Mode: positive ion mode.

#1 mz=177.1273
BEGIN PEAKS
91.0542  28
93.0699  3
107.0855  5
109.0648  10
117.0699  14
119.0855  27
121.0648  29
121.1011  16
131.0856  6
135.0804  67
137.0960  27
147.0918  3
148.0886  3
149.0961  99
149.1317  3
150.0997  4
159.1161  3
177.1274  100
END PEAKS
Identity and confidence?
Composition C12H17O+; not identified further. Likely class: Phenol ethers. Estimated probability 1.00. tR 251 s.
Peaks: 177.1274 = precursor; 149.0961 = C10H13O+ (loss of C2H4); 137.0960 = C9H13O+ (loss of C3H4); 135.0804 = C9H11O+ (loss of C3H6); 131.0856 = C10H11+ (loss of C2H6O); 121.1011 = C9H13+ (loss of C3H4O); 121.0648 = C8H9O+ (loss of C4H8); 119.0855 = C9H11+ (loss of C3H6O); 117.0699 = C9H9+ (loss of C3H8O); 109.0648 = C7H9O+ (loss of C5H8); 107.0855 = C8H11+ (loss of C4H6O); 91.0542 = C7H7+ (loss of C5H10O)

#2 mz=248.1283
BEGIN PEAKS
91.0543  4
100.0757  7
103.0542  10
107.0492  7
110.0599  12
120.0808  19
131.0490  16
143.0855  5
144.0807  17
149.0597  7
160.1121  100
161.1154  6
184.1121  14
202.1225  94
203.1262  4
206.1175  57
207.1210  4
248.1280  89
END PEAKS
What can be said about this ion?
Likely formula C14H17NO3 ([M+H]+, ion C14H18NO3+). Likely class: Carboxylic acids and derivatives. Estimated probability 0.99. tR 242 s.
Peaks: 248.1280 = precursor; 206.1175 = C12H16NO2+ (loss of C2H2O); 202.1225 = C13H16NO+ (loss of CH2O2); 184.1121 = C13H14N+ (loss of CH2O2 + H2O); 160.1121 = C11H14N+ (loss of C3H4O3); 149.0597 = C9H9O2+ (loss of C5H9NO); 144.0807 = C10H10N+; 143.0855 = C11H11+; 131.0490 = C9H7O+; 120.0808 = C8H10N+; 110.0599 = C6H8NO+; 107.0492 = C7H7O+; 103.0542 = C8H7+; 100.0757 = C5H10NO+; 91.0543 = C7H7+
Ranked candidates for C14H17NO3 [M+H]+: 2-(4-oxopent-2-en-2-ylamino)-3-phenylpropanoic acid, CC(=O)C=C(C)NC(Cc1ccccc1)C(=O)O (0.44); other (0.56)

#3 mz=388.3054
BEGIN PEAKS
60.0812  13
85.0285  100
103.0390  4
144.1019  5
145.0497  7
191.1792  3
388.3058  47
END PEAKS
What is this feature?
Level 3: CAR 14:0;O | C21H41NO5 | [M+H]+. tR 318 s.
Peaks: 388.3058 = precursor; 145.0497 = C6H9O4+; 144.1019 = C7H14NO2+; 85.0285 = C4H5O2+; 60.0812 = C3H10N+

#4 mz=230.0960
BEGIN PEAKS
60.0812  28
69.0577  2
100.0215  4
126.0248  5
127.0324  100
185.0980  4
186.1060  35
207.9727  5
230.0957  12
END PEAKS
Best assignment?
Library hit: Ergothioneine; C9H16N3O2S; [M]+; C[N+](C)(C)C(Cc1c[nH]c(=S)[nH]1)C(=O)O. Regioisomers cannot be ruled out by MS2. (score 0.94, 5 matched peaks). tR 249 s.
Peaks: 230.0957 = precursor; 186.1060 = C8H16N3S+ (loss of CO2); 127.0324 = C5H7N2S+; 60.0812 = C3H10N+ protonated trimethylamine

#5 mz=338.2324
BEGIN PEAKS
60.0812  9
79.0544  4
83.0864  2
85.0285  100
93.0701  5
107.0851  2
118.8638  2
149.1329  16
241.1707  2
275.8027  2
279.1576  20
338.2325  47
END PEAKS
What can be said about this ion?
Level 3: CAR 12:3 | C19H31NO4 | [M+H]+. tR 256 s.
Peaks: 338.2325 = precursor; 149.1329 = C11H17+; 93.0701 = C7H9+; 85.0285 = C4H5O2+; 79.0544 = C6H7+; 60.0812 = C3H10N+

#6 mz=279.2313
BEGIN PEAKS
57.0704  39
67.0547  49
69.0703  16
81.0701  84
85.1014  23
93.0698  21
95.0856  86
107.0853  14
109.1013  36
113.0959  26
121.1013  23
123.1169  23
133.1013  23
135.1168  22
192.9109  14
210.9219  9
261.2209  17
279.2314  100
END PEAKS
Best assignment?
Composition C18H31O2+; not identified further. Estimated probability 1.00. tR 304 s.
Peaks: 279.2314 = precursor; 261.2209 = C18H29O+ (loss of H2O); 135.1168 = C10H15+; 133.1013 = C10H13+; 123.1169 = C9H15+; 121.1013 = C9H13+; 113.0959 = C7H13O+; 109.1013 = C8H13+; 107.0853 = C8H11+; 95.0856 = C7H11+; 93.0698 = C7H9+; 85.1014 = C6H13+; 81.0701 = C6H9+; 69.0703 = C5H9+; 67.0547 = C5H7+; 57.0704 = C4H9+

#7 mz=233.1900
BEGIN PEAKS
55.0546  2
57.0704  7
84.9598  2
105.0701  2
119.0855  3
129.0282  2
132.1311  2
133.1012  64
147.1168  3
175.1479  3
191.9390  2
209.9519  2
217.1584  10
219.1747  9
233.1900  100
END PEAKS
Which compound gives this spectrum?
Composition C16H25O+; not identified further. Estimated probability 0.98. tR 252 s.
Peaks: 233.1900 = precursor; 219.1747 = C15H23O+ (loss of CH2); 217.1584 = C15H21O+ (loss of CH4); 175.1479 = C13H19+ (loss of C3H6O); 147.1168 = C11H15+ (loss of C5H10O); 133.1012 = C10H13+; 119.0855 = C9H11+; 57.0704 = C4H9+

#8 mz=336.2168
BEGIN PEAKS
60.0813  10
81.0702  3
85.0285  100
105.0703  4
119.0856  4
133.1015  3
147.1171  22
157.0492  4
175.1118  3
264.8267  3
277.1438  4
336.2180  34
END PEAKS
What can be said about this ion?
Composition C19H30NO4+; not identified further. Estimated probability 1.00. tR 239 s.
Peaks: 336.2180 = precursor; 277.1438 = C16H21O4+ (loss of C3H9N); 147.1171 = C11H15+; 119.0856 = C9H11+; 85.0285 = C4H5O2+; 60.0813 = C3H10N+

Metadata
Organism: Mus musculus
Instrument: Q Exactive
Sample: method: C18 reverse phase, positive ESI, Q Exactive; extract: methanol-water (1:1); sex: female; material: kidney
Dataset: ABX 3D Mouse Plates 17-21
